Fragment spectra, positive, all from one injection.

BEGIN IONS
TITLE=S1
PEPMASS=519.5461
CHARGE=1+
95.085 42 C7H11+
97.100 35 C7H13+
99.080 17 C6H11O+
109.101 66 C8H13+
111.116 33 C8H15+
113.095 9 C7H13O+
123.116 77 C9H15+
125.132 15 C9H17+
137.132 36 C10H17+
141.127 9 C9H17O+
151.148 23 C11H19+
155.142 5 C10H19O+
165.163 25 C12H21+
169.158 6 C11H21O+
183.174 7 C12H23O+
207.211 5
225.220 5 C15H29O+
253.250 6
323.331 6 C22H43O+
337.345 5 C23H45O+
379.392 5 C26H51O+
519.548 100 precursor
END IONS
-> C36H71O+; most likely C36H70O as [M+H]+. No structure assigned. Eluted at 67.3 min.
Candidates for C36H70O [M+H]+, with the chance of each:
hexatriacont-27-en-2-one, CCCCCCCCC=CCCCCCCCCCCCCCCCCCCCCCCCCC(C)=O (0.14)
hexatriacont-27-en-18-one, CCCCCCCCC=CCCCCCCCCC(=O)CCCCCCCCCCCCCCCCC (0.04)
other (0.82)

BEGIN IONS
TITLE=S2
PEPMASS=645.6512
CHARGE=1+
95.085 68 C7H11+
97.101 54 C7H13+
109.101 100 C8H13+
111.116 45 C8H15+
113.059 25 C6H9O2+
121.100 15 C9H13+
123.116 93 C9H15+
125.132 25 C9H17+
135.116 17 C10H15+
137.096 18 C9H13O+
137.132 85 C10H17+
141.090 16 C8H13O2+
149.132 17 C11H17+
151.147 49 C11H19+
155.106 25 C9H15O2+
163.147 16 C12H19+
165.126 18 C11H17O+
165.163 30 C12H21+
179.179 26 C13H23+
183.137 35 C11H19O2+
207.173 16 C14H23O+
627.643 28 C44H83O+
END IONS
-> Tentative composition C44H85O2+. Eluted at 68.1 min.

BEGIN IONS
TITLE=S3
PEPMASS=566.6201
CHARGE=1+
254.283 9 C17H36N+
258.278 1 C16H36NO+
267.267 1 C18H35O+
282.315 7 C19H40N+
286.310 1 C18H40NO+
296.330 10 C20H42N+
300.325 11 C19H42NO+
310.346 9 C21H44N+
314.341 1 C20H44NO+
324.361 4 C22H46N+
328.356 1 C21H46NO+
338.377 1 C23H48N+
352.393 9 C24H50N+
353.396 1
356.387 3 C23H50NO+
548.611 12 C38H78N+
549.615 2
566.620 100 precursor
END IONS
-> C38H80NO+; most likely C38H79NO as [M+H]+. No structure assigned. Eluted at 69.7 min.

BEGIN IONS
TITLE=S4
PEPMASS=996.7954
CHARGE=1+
91.054 89 C7H7+
93.069 60 C7H9+
95.085 69 C7H11+
105.069 74 C8H9+
107.085 52 C8H11+
109.101 41 C8H13+
117.069 66 C9H9+
119.085 81 C9H11+
121.101 68 C9H13+
131.085 86 C10H11+
133.101 71 C10H13+
135.116 46 C10H15+
145.101 51 C11H13+
147.116 36 C11H15+
159.116 43 C12H15+
161.132 34 C12H17+
171.116 43 C13H15+
201.163 36 C15H21+
203.179 52 C15H23+
649.516 47 C43H69O4+
651.531 100 C43H71O4+
675.532 34 C45H71O4+
END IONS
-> Level 3: TG 62:12 | C65H102O6 | [M+NH4]+. Eluted at 70.3 min.

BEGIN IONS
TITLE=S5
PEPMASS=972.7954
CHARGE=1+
91.054 68 C7H7+
93.069 48 C7H9+
95.085 66 C7H11+
105.069 60 C8H9+
107.085 42 C8H11+
109.101 41 C8H13+
117.069 46 C9H9+
119.085 70 C9H11+
121.101 54 C9H13+
131.085 71 C10H11+
133.101 63 C10H13+
135.117 40 C10H15+
145.101 50 C11H13+
147.116 35 C11H15+
159.116 31 C12H15+
171.116 31 C13H15+
201.163 35 C15H21+
203.179 48 C15H23+
339.288 51 C21H39O3+
625.517 61 C41H69O4+
651.532 100 C43H71O4+
673.517 25 C45H69O4+
END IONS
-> [M+NH4]+ of TG 60:10, C63H102O6 (rule-based lipid annotation). Sum composition; the individual chains are not resolved. Eluted at 70.5 min.

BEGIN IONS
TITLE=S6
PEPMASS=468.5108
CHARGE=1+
282.314 6 C19H40N+
338.377 70 C23H48N+
339.384 3
340.392 33 C23H50N+
356.387 100 C23H50NO+
412.450 10 C27H58NO+
424.486 4
468.512 40 precursor
END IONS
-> C31H66NO+; most likely C31H66NO as [M]+. No structure assigned. Eluted at 70.9 min.

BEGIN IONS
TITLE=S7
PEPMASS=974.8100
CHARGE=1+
91.054 75 C7H7+
93.069 57 C7H9+
95.085 84 C7H11+
105.069 61 C8H9+
107.085 50 C8H11+
109.101 46 C8H13+
117.069 42 C9H9+
119.085 65 C9H11+
121.101 77 C9H13+
131.085 65 C10H11+
133.101 60 C10H13+
135.116 51 C10H15+
145.101 48 C11H13+
147.116 36 C11H15+
159.116 36 C12H15+
173.132 29 C13H17+
201.163 30 C15H21+
203.179 36 C15H23+
625.516 62 C41H69O4+
627.532 100 C41H71O4+
651.531 72 C43H71O4+
675.531 50 C45H71O4+
END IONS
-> Lipid: TG 60:9 (C63H104O6, [M+NH4]+). Eluted at 70.9 min.

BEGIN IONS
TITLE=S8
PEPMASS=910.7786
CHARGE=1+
91.054 68 C7H7+
93.069 48 C7H9+
95.085 100 C7H11+
97.101 35 C7H13+
105.069 47 C8H9+
107.085 42 C8H11+
109.101 64 C8H13+
117.069 37 C9H9+
119.085 52 C9H11+
121.101 76 C9H13+
123.116 31 C9H15+
131.085 47 C10H11+
133.101 46 C10H13+
135.116 65 C10H15+
145.101 34 C11H13+
147.116 26 C11H15+
149.132 31 C11H17+
159.116 24 C12H15+
184.073 85
203.179 34 C15H23+
339.288 26 C21H39O3+
589.517 34 C38H69O4+
END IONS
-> [M+NH4]+ of C58H100O6. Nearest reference: TG 55:6; the fit is partial. Eluted at 71.1 min.

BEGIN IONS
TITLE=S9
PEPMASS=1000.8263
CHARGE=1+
91.054 83 C7H7+
93.069 60 C7H9+
95.085 82 C7H11+
105.069 80 C8H9+
107.085 48 C8H11+
109.101 52 C8H13+
117.069 46 C9H9+
119.085 79 C9H11+
121.101 68 C9H13+
131.085 83 C10H11+
133.101 68 C10H13+
135.116 52 C10H15+
145.101 57 C11H13+
147.116 37 C11H15+
159.116 45 C12H15+
201.163 38 C15H21+
203.179 44 C15H23+
651.532 44 C43H71O4+
652.536 96
653.546 52 C43H73O4+
654.552 100
702.550 59
END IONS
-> Lipid: TG 62:10 (C65H106O6, [M+NH4]+). Eluted at 71.1 min.

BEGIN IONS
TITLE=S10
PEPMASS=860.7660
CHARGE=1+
95.085 77 C7H11+
97.101 33 C7H13+
109.101 57 C8H13+
121.101 49 C9H13+
123.116 36 C9H15+
135.116 51 C10H15+
137.132 23 C10H17+
149.132 26 C11H17+
184.073 100
265.252 27 C18H33O+
561.486 88 C36H65O4+
562.489 85
563.501 56 C36H67O4+
564.505 57
575.501 63 C37H67O4+
576.505 66
587.501 31 C38H67O4+
588.505 36
589.517 62 C38H69O4+
590.520 65
601.517 30 C39H69O4+
602.520 27
END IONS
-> Lipid: TG 51:3 (C54H98O6, [M+NH4]+). Eluted at 71.2 min.

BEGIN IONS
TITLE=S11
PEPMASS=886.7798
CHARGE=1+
91.053 14 C7H7+
93.069 31 C7H9+
95.085 100 C7H11+
97.101 35 C7H13+
107.085 31 C8H11+
109.101 62 C8H13+
111.116 14 C8H15+
121.101 58 C9H13+
123.116 38 C9H15+
133.101 13 C10H13+
135.116 49 C10H15+
137.132 18 C10H17+
147.116 12 C11H15+
149.132 26 C11H17+
151.147 12 C11H19+
163.147 16 C12H19+
184.073 40
265.252 14 C18H33O+
563.501 15 C36H67O4+
587.500 29 C38H67O4+
589.517 35 C38H69O4+
601.516 21 C39H69O4+
END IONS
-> [M+NH4]+ of TG 53:4, C56H100O6 (rule-based lipid annotation). Only the total of carbons and double bonds is known. Eluted at 71.2 min.

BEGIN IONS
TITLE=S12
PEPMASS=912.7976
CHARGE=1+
95.085 72 C7H11+
97.101 27 C7H13+
109.101 51 C8H13+
119.085 25 C9H11+
121.101 48 C9H13+
123.116 29 C9H15+
133.101 31 C10H13+
135.116 42 C10H15+
203.179 32 C15H23+
265.251 28 C18H33O+
339.288 39 C21H39O3+
563.502 100 C36H67O4+
575.501 30 C37H67O4+
577.517 26 C37H69O4+
589.517 46 C38H69O4+
591.532 42 C38H71O4+
613.517 83 C40H69O4+
625.516 26 C41H69O4+
627.532 39 C41H71O4+
639.532 56 C42H71O4+
641.548 26 C42H73O4+
653.548 30 C43H73O4+
END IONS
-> Level 3: TG 55:5 | C58H102O6 | [M+NH4]+. Only the total of carbons and double bonds is known. Eluted at 71.5 min.

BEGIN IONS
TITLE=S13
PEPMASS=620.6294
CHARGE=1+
95.085 11 C7H11+
97.101 3
109.101 7 C8H13+
123.116 4
282.315 14 C19H40N+
298.309 57 C19H40NO+
308.330 3
326.341 13 C21H44NO+
338.377 100 C23H48N+
354.372 61 C23H48NO+
364.393 13 C25H50N+
382.403 87 C25H52NO+
END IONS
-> Ion formula C41H82NO2+; adduct and structure open. Eluted at 71.7 min.

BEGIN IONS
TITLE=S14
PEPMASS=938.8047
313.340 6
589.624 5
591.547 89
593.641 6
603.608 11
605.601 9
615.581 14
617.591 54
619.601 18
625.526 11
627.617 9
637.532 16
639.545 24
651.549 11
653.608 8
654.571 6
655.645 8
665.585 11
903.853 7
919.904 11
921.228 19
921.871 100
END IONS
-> Not annotated. Eluted at 71.9 min.

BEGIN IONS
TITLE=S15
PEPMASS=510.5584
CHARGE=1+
254.283 2
272.294 100 C17H38NO+
282.314 13 C19H40N+
300.325 3
338.377 33 C23H48N+
340.392 20 C23H50N+
356.387 47 C23H50NO+
454.496 8 C30H64NO+
510.558 34 precursor
END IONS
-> C34H72NO+; most likely C34H72NO as [M]+. No structure assigned. Eluted at 72.2 min.
Candidates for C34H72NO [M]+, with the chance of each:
CCCCCCCCCCCCCCCCC[N+](CCO)(CCCC)CCCCCCCCCCC (in silico) (0.14)
other (0.86)

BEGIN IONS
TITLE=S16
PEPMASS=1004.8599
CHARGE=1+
91.053 48 C7H7+
93.069 49 C7H9+
95.085 72 C7H11+
105.069 48 C8H9+
107.085 34 C8H11+
109.100 45 C8H13+
117.069 24 C9H9+
119.085 48 C9H11+
121.100 61 C9H13+
123.116 24 C9H15+
131.085 41 C10H11+
133.101 43 C10H13+
135.116 47 C10H15+
145.101 34 C11H13+
147.116 24 C11H15+
149.132 21 C11H17+
203.179 40 C15H23+
315.267 28 C22H35O+
653.547 60 C43H73O4+
655.563 100 C43H75O4+
657.577 23 C43H77O4+
705.578 42 C47H77O4+
END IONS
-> Lipid: TG 62:8 (C65H110O6, [M+NH4]+). Eluted at 72.2 min.

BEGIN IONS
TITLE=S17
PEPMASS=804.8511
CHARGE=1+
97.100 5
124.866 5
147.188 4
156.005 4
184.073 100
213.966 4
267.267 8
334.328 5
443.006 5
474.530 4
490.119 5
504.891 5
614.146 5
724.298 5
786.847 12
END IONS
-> Not annotated. Eluted at 72.5 min.

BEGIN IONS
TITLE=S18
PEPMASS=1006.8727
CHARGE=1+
91.054 57 C7H7+
93.069 54 C7H9+
95.085 100 C7H11+
97.101 30 C7H13+
105.069 45 C8H9+
107.085 38 C8H11+
109.101 69 C8H13+
119.085 43 C9H11+
121.101 75 C9H13+
123.116 34 C9H15+
131.085 52 C10H11+
133.101 47 C10H13+
135.116 67 C10H15+
145.101 40 C11H13+
147.116 31 C11H15+
149.132 31 C11H17+
203.179 32 C15H23+
655.563 77 C43H75O4+
657.580 68 C43H77O4+
659.594 57 C43H79O4+
705.578 43 C47H77O4+
707.594 48 C47H79O4+
END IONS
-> Lipid: TG 62:7 (C65H112O6, [M+NH4]+). Eluted at 72.7 min.

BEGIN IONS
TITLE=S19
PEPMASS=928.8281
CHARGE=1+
269.219 4
287.254 11
341.359 5
577.614 2
579.613 11
603.621 3
605.640 22
607.622 100
608.258 2
627.594 48 C42H77NO2+•
629.633 11
655.632 5
893.924 4
910.066 4
911.215 11
911.926 56
END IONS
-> Ion formula C59H110NO6+; adduct and structure open. Eluted at 72.8 min.

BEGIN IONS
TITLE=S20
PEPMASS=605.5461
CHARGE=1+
93.069 8 C7H9+
95.085 59 C7H11+
97.101 31 C7H13+
107.085 7 C8H11+
109.101 44 C8H13+
111.116 18 C8H15+
121.101 23 C9H13+
123.116 21 C9H15+
125.132 4 C9H17+
135.116 24 C10H15+
137.132 9 C10H17+
139.111 3 C9H15O+
149.132 13 C11H17+
153.127 3 C10H17O+
163.148 5 C12H19+
165.163 5 C12H21+
247.241 10 C18H31+
265.252 19 C18H33O+
267.267 7 C18H35O+
293.283 4 C20H37O+
356.387 3
605.548 100 precursor
END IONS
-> Ion formula C39H73O4+; adduct and structure open. Eluted at 72.8 min.

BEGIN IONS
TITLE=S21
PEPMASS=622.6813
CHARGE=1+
282.315 2 C19H40N+
296.330 16 C20H42N+
297.334 2
300.325 4 C19H42NO+
310.346 15 C21H44N+
311.349 2
314.341 2 C20H44NO+
324.362 6 C22H46N+
328.356 1 C21H46NO+
338.377 7 C23H48N+
339.380 1
352.393 16 C24H50N+
353.396 3
356.388 4 C23H50NO+
366.408 14 C25H52N+
367.411 2
370.403 2 C24H52NO+
380.424 1 C26H54N+
576.642 1 C40H82N+
604.674 19 C42H86N+
605.678 6
622.684 100 precursor
END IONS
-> C42H88NO+; most likely C42H87NO as [M+H]+. No structure assigned. Eluted at 73.0 min.

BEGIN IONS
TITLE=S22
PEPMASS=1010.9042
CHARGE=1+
93.069 33 C7H9+
95.085 80 C7H11+
97.100 38 C7H13+
107.085 26 C8H11+
109.101 60 C8H13+
121.100 56 C9H13+
123.116 40 C9H15+
133.101 24 C10H13+
135.116 48 C10H15+
149.132 22 C11H17+
265.251 30 C18H33O+
315.267 25 C22H35O+
349.345 28 C24H45O+
627.531 100 C41H71O4+
655.562 64 C43H75O4+
659.594 48 C43H79O4+
661.610 85 C43H81O4+
683.595 25 C45H79O4+
687.625 71 C45H83O4+
709.607 37 C47H81O4+
711.625 99 C47H83O4+
737.642 50 C49H85O4+
END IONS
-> [M+NH4]+ of TG 62:5, C65H116O6 (rule-based lipid annotation). Only the total of carbons and double bonds is known. Eluted at 73.6 min.

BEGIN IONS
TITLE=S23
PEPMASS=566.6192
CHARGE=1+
268.299 5 C18H38N+
272.294 3
282.314 100 C19H40N+
286.309 4 C18H40NO+
300.325 6 C19H42NO+
352.392 2
394.440 2
436.486 16 C30H62N+
478.533 5 C33H68N+
END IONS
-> Ion formula C38H80NO+; adduct and structure open. Class: Organonitrogen compounds. Eluted at 73.7 min.

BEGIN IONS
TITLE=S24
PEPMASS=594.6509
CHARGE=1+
272.294 100 C17H38NO+
282.314 13 C19H40N+
300.325 20 C19H42NO+
310.346 3
338.377 13 C23H48N+
340.392 8 C23H50N+
352.392 8 C24H50N+
356.387 17 C23H50NO+
394.439 4
538.590 4 C36H76NO+
594.653 28 precursor
END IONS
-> Ion formula C40H84NO+; adduct and structure open. Class: Organonitrogen compounds. Eluted at 74.0 min.

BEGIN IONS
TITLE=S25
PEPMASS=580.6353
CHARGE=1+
254.283 8 C17H36N+
268.299 2
282.314 10 C19H40N+
296.330 3
300.325 4
310.346 2
324.361 3
338.377 9 C23H48N+
342.372 4 C22H48NO+
356.387 12 C23H50NO+
384.419 37 C25H54NO+
408.454 2
426.465 91 C28H60NO+
492.548 6 C34H70N+
562.626 3
580.636 100 precursor
END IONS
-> Ion formula C39H82NO+; adduct and structure open. Eluted at 74.7 min.

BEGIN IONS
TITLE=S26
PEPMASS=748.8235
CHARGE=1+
184.072 14
282.314 4
338.376 6 C23H48N+
342.371 3
576.641 12 C40H82N+
594.651 100 C40H84NO+
END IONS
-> Level 4: C51H106NO+. Eluted at 79.7 min.

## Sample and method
Organism or sample type: Homo sapiens
MS platform: LTQ Orbitrap Velos
This injection: method: lipidomics, positive mode, HSS T3 column, LTQ Orbitrap Velos; treatment: icMERS-CoV infection; extract: MPLEx chloroform phase (lipids); time: 36 h; material: primary human microvascular endothelial cells
Project: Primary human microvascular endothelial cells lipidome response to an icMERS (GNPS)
Keywords: omics, lipidomics, MERS-CoV
MassIVE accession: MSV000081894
